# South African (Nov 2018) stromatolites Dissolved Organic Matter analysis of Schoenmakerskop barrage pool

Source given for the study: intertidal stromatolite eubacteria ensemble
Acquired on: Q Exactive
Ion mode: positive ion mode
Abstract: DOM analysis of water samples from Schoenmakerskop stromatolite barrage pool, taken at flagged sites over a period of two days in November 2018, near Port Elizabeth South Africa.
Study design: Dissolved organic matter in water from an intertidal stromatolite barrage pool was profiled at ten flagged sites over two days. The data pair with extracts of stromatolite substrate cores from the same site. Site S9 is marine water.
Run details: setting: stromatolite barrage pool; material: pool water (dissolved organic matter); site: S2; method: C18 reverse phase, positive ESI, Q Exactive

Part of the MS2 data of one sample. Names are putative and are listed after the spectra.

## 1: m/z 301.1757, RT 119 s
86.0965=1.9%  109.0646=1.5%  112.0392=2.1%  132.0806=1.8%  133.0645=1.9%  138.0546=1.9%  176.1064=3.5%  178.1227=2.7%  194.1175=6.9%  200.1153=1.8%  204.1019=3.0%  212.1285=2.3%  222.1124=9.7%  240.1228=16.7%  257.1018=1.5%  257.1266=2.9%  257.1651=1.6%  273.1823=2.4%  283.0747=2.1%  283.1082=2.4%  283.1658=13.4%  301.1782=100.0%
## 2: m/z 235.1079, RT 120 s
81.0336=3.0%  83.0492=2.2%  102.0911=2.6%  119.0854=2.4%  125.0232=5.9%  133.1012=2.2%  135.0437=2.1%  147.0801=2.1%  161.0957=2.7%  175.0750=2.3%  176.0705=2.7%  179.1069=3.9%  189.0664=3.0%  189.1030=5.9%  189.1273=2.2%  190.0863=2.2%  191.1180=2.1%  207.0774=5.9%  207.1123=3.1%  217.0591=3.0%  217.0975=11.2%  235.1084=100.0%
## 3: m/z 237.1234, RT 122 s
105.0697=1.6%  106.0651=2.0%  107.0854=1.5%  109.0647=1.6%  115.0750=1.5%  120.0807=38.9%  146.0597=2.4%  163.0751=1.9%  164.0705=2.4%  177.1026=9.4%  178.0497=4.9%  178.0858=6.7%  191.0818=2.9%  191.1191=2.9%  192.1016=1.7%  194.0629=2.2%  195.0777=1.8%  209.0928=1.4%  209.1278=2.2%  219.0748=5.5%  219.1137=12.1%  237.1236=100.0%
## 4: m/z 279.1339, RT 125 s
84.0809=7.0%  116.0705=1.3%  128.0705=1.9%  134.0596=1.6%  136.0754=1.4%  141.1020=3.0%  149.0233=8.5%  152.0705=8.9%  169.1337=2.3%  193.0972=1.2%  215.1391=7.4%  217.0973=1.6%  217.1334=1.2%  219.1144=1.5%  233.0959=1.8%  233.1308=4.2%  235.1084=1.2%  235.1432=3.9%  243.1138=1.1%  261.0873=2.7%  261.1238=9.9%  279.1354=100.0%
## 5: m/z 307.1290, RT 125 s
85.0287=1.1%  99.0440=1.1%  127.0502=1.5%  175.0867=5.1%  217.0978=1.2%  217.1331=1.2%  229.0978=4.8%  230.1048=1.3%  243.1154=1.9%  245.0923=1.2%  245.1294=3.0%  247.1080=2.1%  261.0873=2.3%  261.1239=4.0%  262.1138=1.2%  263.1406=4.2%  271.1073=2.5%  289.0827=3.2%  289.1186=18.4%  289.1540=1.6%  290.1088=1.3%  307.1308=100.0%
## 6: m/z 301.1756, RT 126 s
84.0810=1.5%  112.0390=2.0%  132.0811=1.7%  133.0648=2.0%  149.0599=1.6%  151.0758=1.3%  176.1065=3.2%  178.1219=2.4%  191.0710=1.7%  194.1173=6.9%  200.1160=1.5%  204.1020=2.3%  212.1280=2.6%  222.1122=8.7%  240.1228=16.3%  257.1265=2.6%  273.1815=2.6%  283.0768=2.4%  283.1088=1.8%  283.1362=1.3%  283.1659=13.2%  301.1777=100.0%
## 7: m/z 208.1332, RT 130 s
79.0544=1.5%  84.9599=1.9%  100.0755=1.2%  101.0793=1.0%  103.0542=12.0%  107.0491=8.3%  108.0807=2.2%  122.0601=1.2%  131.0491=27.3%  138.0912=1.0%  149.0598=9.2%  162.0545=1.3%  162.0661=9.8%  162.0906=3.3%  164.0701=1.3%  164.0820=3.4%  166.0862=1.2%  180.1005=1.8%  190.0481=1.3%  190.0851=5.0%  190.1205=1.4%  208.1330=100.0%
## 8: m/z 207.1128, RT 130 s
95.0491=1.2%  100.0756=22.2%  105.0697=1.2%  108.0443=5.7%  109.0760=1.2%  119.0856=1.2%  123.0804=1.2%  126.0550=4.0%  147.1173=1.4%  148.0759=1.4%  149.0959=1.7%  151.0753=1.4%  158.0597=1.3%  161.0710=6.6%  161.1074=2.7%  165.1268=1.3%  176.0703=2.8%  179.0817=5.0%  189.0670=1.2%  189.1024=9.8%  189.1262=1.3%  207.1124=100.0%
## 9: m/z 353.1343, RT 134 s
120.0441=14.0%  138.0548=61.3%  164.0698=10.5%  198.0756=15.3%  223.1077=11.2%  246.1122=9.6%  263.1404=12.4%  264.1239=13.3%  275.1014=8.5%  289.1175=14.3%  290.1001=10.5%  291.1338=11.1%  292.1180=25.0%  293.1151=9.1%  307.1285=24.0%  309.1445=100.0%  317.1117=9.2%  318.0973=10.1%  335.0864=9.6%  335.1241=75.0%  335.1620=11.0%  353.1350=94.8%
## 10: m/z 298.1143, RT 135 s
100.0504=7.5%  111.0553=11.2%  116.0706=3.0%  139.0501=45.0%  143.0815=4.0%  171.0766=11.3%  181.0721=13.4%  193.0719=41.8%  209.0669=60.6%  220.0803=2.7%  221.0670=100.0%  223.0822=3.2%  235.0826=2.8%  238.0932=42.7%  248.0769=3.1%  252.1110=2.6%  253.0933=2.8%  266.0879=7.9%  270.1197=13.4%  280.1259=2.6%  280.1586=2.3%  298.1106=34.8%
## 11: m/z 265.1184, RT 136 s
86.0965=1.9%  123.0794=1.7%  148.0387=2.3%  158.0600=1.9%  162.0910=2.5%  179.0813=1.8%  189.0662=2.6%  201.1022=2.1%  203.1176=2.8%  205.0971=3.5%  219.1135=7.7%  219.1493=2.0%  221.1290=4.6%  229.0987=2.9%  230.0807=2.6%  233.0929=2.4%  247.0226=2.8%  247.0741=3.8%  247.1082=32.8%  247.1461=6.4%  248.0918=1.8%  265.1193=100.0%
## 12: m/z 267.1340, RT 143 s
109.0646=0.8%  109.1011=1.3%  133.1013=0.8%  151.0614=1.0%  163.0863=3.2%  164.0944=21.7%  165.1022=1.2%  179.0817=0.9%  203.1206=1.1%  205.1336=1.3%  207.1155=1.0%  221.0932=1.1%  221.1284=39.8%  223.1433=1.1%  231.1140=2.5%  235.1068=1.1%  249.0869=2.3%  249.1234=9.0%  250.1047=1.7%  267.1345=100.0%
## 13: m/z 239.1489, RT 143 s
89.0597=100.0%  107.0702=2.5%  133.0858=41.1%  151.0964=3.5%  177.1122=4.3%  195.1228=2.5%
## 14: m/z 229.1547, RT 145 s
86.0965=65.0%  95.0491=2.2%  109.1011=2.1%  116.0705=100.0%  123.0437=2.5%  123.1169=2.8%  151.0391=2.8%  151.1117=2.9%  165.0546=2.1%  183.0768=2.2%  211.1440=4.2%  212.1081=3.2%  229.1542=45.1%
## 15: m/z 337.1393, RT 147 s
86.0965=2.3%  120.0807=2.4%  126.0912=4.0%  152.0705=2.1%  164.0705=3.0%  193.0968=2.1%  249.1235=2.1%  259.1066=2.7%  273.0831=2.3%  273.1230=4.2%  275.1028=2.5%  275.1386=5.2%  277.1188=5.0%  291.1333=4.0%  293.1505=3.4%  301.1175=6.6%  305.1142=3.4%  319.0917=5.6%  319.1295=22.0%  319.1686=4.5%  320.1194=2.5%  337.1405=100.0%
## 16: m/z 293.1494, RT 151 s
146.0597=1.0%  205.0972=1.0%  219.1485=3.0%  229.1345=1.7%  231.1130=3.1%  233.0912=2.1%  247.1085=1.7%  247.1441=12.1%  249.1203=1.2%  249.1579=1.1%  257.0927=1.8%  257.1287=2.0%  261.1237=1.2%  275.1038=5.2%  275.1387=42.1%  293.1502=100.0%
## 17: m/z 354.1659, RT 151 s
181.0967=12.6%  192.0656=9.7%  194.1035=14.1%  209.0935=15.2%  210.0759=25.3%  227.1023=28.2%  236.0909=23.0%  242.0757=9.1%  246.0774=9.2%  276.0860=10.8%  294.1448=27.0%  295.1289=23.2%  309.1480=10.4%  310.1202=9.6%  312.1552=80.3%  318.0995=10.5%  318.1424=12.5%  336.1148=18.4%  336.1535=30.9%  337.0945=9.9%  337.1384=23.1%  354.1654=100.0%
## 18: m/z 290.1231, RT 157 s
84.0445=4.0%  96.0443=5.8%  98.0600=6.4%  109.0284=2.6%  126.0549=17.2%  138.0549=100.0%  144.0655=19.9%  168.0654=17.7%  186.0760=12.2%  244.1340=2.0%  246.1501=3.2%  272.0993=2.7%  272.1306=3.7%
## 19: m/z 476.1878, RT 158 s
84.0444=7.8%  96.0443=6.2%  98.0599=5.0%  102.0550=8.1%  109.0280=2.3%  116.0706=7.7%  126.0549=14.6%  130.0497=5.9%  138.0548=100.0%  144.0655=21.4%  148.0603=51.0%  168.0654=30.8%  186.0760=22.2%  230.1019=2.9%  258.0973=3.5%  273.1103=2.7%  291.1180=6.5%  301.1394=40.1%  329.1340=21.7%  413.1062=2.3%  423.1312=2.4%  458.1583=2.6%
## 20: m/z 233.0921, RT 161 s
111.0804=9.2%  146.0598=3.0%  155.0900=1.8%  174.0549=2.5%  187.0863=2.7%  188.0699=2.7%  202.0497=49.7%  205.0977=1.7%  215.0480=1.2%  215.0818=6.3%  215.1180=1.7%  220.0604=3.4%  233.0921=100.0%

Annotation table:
1 (301.1757): Not annotated.
2 (235.1079): Ion formula C12H15N2O3+; adduct and structure open.
Possible structures for C12H14N2O3 [M+H]+ (probability): RH-1, CC1=C(N2CC2)C(=O)C(CO)=C(N2CC2)C1=O, p=0.14 | something else, p=0.86
Peak formulas, by exact mass: m/z 81.0336 C5H5O+ | m/z 83.0492 C5H7O+ | m/z 119.0854 C9H11+ | m/z 125.0232 C6H5O3+ | m/z 133.1012 C10H13+ | m/z 135.0437 C8H7O2+ | m/z 147.0801 C10H11O+ (loss of C2H4N2O2) | m/z 161.0957 C11H13O+ (loss of CH2N2O2) | m/z 175.0750 C11H11O2+ (loss of CH4N2O) | m/z 176.0705 C10H10NO2+ (loss of C2H5NO) | m/z 179.1069 C11H15O2+ (loss of CN2O) | m/z 189.0664 C10H9N2O2+ (loss of C2H6O) | m/z 189.1030 C11H13N2O+ (loss of CH2O2) | m/z 190.0863 C11H12NO2+ (loss of CH3NO) | m/z 191.1180 C11H15N2O+ (loss of CO2) | m/z 207.1123 C11H15N2O2+ (loss of CO) | m/z 217.0975 C12H13N2O2+ (loss of H2O) | m/z 235.1084 C12H15N2O3+ (precursor)
3 (237.1234): Likely formula C12H16N2O3 ([M+H]+, ion C12H17N2O3+). Estimated probability 0.89.
Peak formulas, by exact mass: m/z 105.0697 C8H9+ | m/z 106.0651 C7H8N+ | m/z 109.0647 C7H9O+ | m/z 120.0807 C8H10N+ | m/z 146.0597 C9H8NO+ (loss of C3H9NO2) | m/z 163.0751 C10H11O2+ (loss of C2H6N2O) | m/z 164.0705 C9H10NO2+ (loss of C3H7NO) | m/z 177.1026 C10H13N2O+ (loss of C2H4O2) | m/z 178.0497 C9H8NO3+ (loss of C3H9N) | m/z 178.0858 C10H12NO2+ (loss of C2H5NO) | m/z 191.0818 C10H11N2O2+ (loss of C2H6O) | m/z 192.1016 C11H14NO2+ (loss of CH3NO) | m/z 209.1278 C11H17N2O2+ (loss of CO) | m/z 219.1137 C12H15N2O2+ (loss of H2O) | m/z 237.1236 C12H17N2O3+ (precursor)
4 (279.1339): Likely formula C14H18N2O4 ([M+H]+, ion C14H19N2O4+).
Peak formulas, by exact mass: m/z 84.0809 C5H10N+ | m/z 116.0705 C5H10NO2+ | m/z 128.0705 C6H10NO2+ | m/z 134.0596 C8H8NO+ | m/z 136.0754 C8H10NO+ | m/z 141.1020 C7H13N2O+ | m/z 149.0233 C8H5O3+ | m/z 152.0705 C8H10NO2+ | m/z 193.0972 C10H13N2O2+ (loss of C4H6O2) | m/z 217.0973 C12H13N2O2+ (loss of C2H6O2) | m/z 217.1334 C13H17N2O+ (loss of CH2O3) | m/z 235.1084 C12H15N2O3+ (loss of C2H4O) | m/z 235.1432 C13H19N2O2+ (loss of CO2) | m/z 261.1238 C14H17N2O3+ (loss of H2O) | m/z 279.1354 C14H19N2O4+ (precursor)
5 (307.1290): Unknown.
6 (301.1756): Unknown.
7 (208.1332): Ion formula C12H18NO2+; adduct and structure open.
Peak formulas, by exact mass: m/z 79.0544 C6H7+ | m/z 100.0755 C5H10NO+ | m/z 103.0542 C8H7+ | m/z 107.0491 C7H7O+ | m/z 108.0807 C7H10N+ | m/z 122.0601 C7H8NO+ (loss of C5H10O) | m/z 131.0491 C9H7O+ (loss of C3H11NO) | m/z 149.0598 C9H9O2+ (loss of C3H9N) | m/z 162.0906 C10H12NO+ (loss of C2H6O) | m/z 166.0862 C9H12NO2+ (loss of C3H6) | m/z 208.1330 C12H18NO2+ (precursor)
8 (207.1128): Ion formula C11H15N2O2+; adduct and structure open.
Peak formulas, by exact mass: m/z 95.0491 C6H7O+ | m/z 100.0756 C5H10NO+ | m/z 105.0697 C8H9+ | m/z 108.0443 C6H6NO+ (loss of C5H9NO) | m/z 109.0760 C6H9N2+ (loss of C5H6O2) | m/z 119.0856 C9H11+ (loss of C2H4N2O2) | m/z 123.0804 C8H11O+ (loss of C3H4N2O) | m/z 126.0550 C6H8NO2+ (loss of C5H7N) | m/z 148.0759 C9H10NO+ (loss of C2H5NO) | m/z 149.0959 C10H13O+ (loss of CH2N2O) | m/z 151.0753 C9H11O2+ (loss of C2H4N2) | m/z 158.0597 C10H8NO+ (loss of CH7NO) | m/z 161.0710 C9H9N2O+ (loss of C2H6O) | m/z 161.1074 C10H13N2+ (loss of CH2O2) | m/z 176.0703 C10H10NO2+ (loss of CH5N) | m/z 179.0817 C9H11N2O2+ (loss of C2H4) | m/z 189.1024 C11H13N2O+ (loss of H2O) | m/z 207.1124 C11H15N2O2+ (precursor)
9 (353.1343): Ion formula C16H21N2O7+; adduct and structure open. Estimated probability 0.99.
Peak formulas, by exact mass: m/z 120.0441 C7H6NO+ | m/z 138.0548 C7H8NO2+ | m/z 164.0698 C9H10NO2+ | m/z 198.0756 C9H12NO4+ | m/z 223.1077 C11H15N2O3+ | m/z 246.1122 C14H16NO3+ | m/z 264.1239 C14H18NO4+ (loss of C2H3NO3) | m/z 289.1175 C15H17N2O4+ (loss of CH2O2 + H2O) | m/z 291.1338 C15H19N2O4+ (loss of CH2O3) | m/z 292.1180 C15H18NO5+ (loss of CH3NO2) | m/z 307.1285 C15H19N2O5+ (loss of CH2O2) | m/z 309.1445 C15H21N2O5+ (loss of CO2) | m/z 318.0973 C16H16NO6+ (loss of H2O + NH3) | m/z 335.1241 C16H19N2O6+ (loss of H2O) | m/z 353.1350 C16H21N2O7+ (precursor)
10 (298.1143): Ion formula C11H16N5O5+; adduct and structure open.
Peak formulas, by exact mass: m/z 100.0504 C3H6N3O+ | m/z 111.0553 C5H7N2O+ | m/z 139.0501 C6H7N2O2+ | m/z 143.0815 C6H11N2O2+ | m/z 171.0766 C7H11N2O3+ | m/z 181.0721 C7H9N4O2+ | m/z 193.0719 C8H9N4O2+ | m/z 209.0669 C8H9N4O3+ (loss of C3H7NO2) | m/z 221.0670 C9H9N4O3+ (loss of C2H7NO2) | m/z 238.0932 C9H12N5O3+ (loss of C2H4O2) | m/z 266.0879 C10H12N5O4+ (loss of CH4O) | m/z 270.1197 C10H16N5O4+ (loss of CO)
11 (265.1184): Ion formula C13H17N2O4+; adduct and structure open. Estimated probability 0.99.
Peak formulas, by exact mass: m/z 86.0965 C5H12N+ | m/z 148.0387 C8H6NO2+ | m/z 158.0600 C10H8NO+ | m/z 162.0910 C10H12NO+ | m/z 179.0813 C9H11N2O2+ (loss of C4H6O2) | m/z 189.0662 C10H9N2O2+ (loss of C3H8O2) | m/z 201.1022 C12H13N2O+ (loss of CH2O2 + H2O) | m/z 203.1176 C12H15N2O+ (loss of CH2O3) | m/z 205.0971 C11H13N2O2+ (loss of C2H4O2) | m/z 219.1135 C12H15N2O2+ (loss of CH2O2) | m/z 221.1290 C12H17N2O2+ (loss of CO2) | m/z 230.0807 C13H12NO3+ (loss of H2O + NH3) | m/z 233.0929 C12H13N2O3+ (loss of CH4O) | m/z 247.1082 C13H15N2O3+ (loss of H2O) | m/z 248.0918 C13H14NO4+ (loss of NH3) | m/z 265.1193 C13H17N2O4+ (precursor)
12 (267.1340): Likely formula C13H18N2O4 ([M+H]+, ion C13H19N2O4+). Estimated probability 0.74.
Peak formulas, by exact mass: m/z 163.0863 C9H11N2O+ | m/z 164.0944 C9H12N2O+• | m/z 221.1284 C12H17N2O2+ (loss of CH2O2) | m/z 249.1234 C13H17N2O3+ (loss of H2O) | m/z 267.1345 C13H19N2O4+ (precursor)
13 (239.1489): Ion formula C10H23O6+; adduct and structure open. Class: Organooxygen compounds. May be an in-source fragment.
Peak formulas, by exact mass: m/z 89.0597 C4H9O2+ | m/z 133.0858 C6H13O3+ | m/z 177.1122 C8H17O4+ (loss of C2H6O2)
14 (229.1547): Likely formula C11H20N2O3 ([M+H]+, ion C11H21N2O3+). Class: Carboxylic acids and derivatives.
Possible structures for C11H20N2O3 [M+H]+ (probability): H-Ile-Pro-OH, CCC(C)C(N)C(=O)N1CCCC1C(=O)O, p=0.18 | Leucylproline, CC(C)CC(N)C(=O)N1CCCC1C(=O)O, p=0.14 | something else, p=0.68
Peak formulas, by exact mass: m/z 86.0965 C5H12N+ | m/z 116.0705 C5H10NO2+ | m/z 211.1440 C11H19N2O2+ (loss of H2O) | m/z 229.1542 C11H21N2O3+ (precursor)
15 (337.1393): Ion formula C16H21N2O6+; adduct and structure open.
Peak formulas, by exact mass: m/z 86.0965 C5H12N+ | m/z 120.0807 C8H10N+ | m/z 126.0912 C7H12NO+ | m/z 152.0705 C8H10NO2+ | m/z 164.0705 C9H10NO2+ | m/z 193.0968 C10H13N2O2+ | m/z 249.1235 C13H17N2O3+ (loss of C3H4O3) | m/z 273.1230 C15H17N2O3+ (loss of CH2O2 + H2O) | m/z 275.1028 C14H15N2O4+ (loss of C2H6O2) | m/z 275.1386 C15H19N2O3+ (loss of CH2O3) | m/z 277.1188 C14H17N2O4+ (loss of C2H4O2) | m/z 291.1333 C15H19N2O4+ (loss of CH2O2) | m/z 301.1175 C16H17N2O4+ (loss of 2 H2O) | m/z 319.1295 C16H19N2O5+ (loss of H2O) | m/z 337.1405 C16H21N2O6+ (precursor)
16 (293.1494): Ion formula C15H21N2O4+; adduct and structure open. Estimated probability 0.99.
Peak formulas, by exact mass: m/z 219.1485 C13H19N2O+ (loss of C2H2O3) | m/z 231.1130 C13H15N2O2+ (loss of C2H6O2) | m/z 233.0912 C12H13N2O3+ (loss of C3H8O) | m/z 247.1085 C13H15N2O3+ (loss of C2H6O) | m/z 247.1441 C14H19N2O2+ (loss of CH2O2) | m/z 257.1287 C15H17N2O2+ (loss of 2 H2O) | m/z 275.1387 C15H19N2O3+ (loss of H2O) | m/z 293.1502 C15H21N2O4+ (precursor)
17 (354.1659): Ion formula C16H24N3O6+; adduct and structure open.
Peak formulas, by exact mass: m/z 181.0967 C9H13N2O2+ | m/z 192.0656 C10H10NO3+ | m/z 210.0759 C10H12NO4+ | m/z 227.1023 C10H15N2O4+ | m/z 236.0909 C12H14NO4+ | m/z 276.0860 C14H14NO5+ (loss of C2H10N2O) | m/z 294.1448 C14H20N3O4+ (loss of C2H4O2) | m/z 295.1289 C14H19N2O5+ (loss of C2H5NO) | m/z 312.1552 C14H22N3O5+ (loss of C2H2O) | m/z 337.1384 C16H21N2O6+ (loss of NH3) | m/z 354.1654 C16H24N3O6+ (precursor)
18 (290.1231): Ion formula C12H20NO7+; adduct and structure open. Estimated probability 1.00.
Possible structures for C12H19NO7 [M+H]+ (probability): C=C(C)C(=O)OC1OC(CO)C(O)C(O)C1NC(C)=O, p=0.13 | CC(=O)N(C(=O)C1CC1)C1C(O)OC(CO)C(O)C1O (in silico), p=0.04 | C=C(C)C(=O)OCC1OC(O)C(NC(C)=O)C(O)C1O, p=0.03 | something else, p=0.80
Peak formulas, by exact mass: m/z 96.0443 C5H6NO+ | m/z 98.0600 C5H8NO+ | m/z 126.0549 C6H8NO2+ | m/z 138.0549 C7H8NO2+ | m/z 144.0655 C6H10NO3+ | m/z 168.0654 C8H10NO3+ | m/z 186.0760 C8H12NO4+
19 (476.1878): Tentative: (anNAM)-Ae (C19H29N3O11, [M+H]+), CC(=O)NC1C2OCC(O2)C(O)C1OC(C)C(=O)NC(C)C(=O)NC(CCC(=O)O)C(=O)O, or a close isomer.
Peak formulas, by exact mass: m/z 98.0599 C5H8NO+ | m/z 102.0550 C4H8NO2+ | m/z 116.0706 C5H10NO2+ | m/z 126.0549 C6H8NO2+ | m/z 130.0497 C5H8NO3+ | m/z 138.0548 C7H8NO2+ | m/z 144.0655 C6H10NO3+ | m/z 148.0603 C5H10NO4+ | m/z 168.0654 C8H10NO3+ | m/z 186.0760 C8H12NO4+ | m/z 230.1019 C10H16NO5+ | m/z 258.0973 C11H16NO6+ | m/z 301.1394 C13H21N2O6+ | m/z 329.1340 C14H21N2O7+
20 (233.0921): Ion formula C12H13N2O3+; adduct and structure open.
Peak formulas, by exact mass: m/z 146.0598 C9H8NO+ (loss of C3H5NO2) | m/z 174.0549 C10H8NO2+ (loss of C2H5NO) | m/z 187.0863 C11H11N2O+ (loss of CH2O2) | m/z 188.0699 C11H10NO2+ (loss of CH3NO) | m/z 202.0497 C11H8NO3+ (loss of CH5N) | m/z 215.0818 C12H11N2O2+ (loss of H2O) | m/z 233.0921 C12H13N2O3+ (precursor)
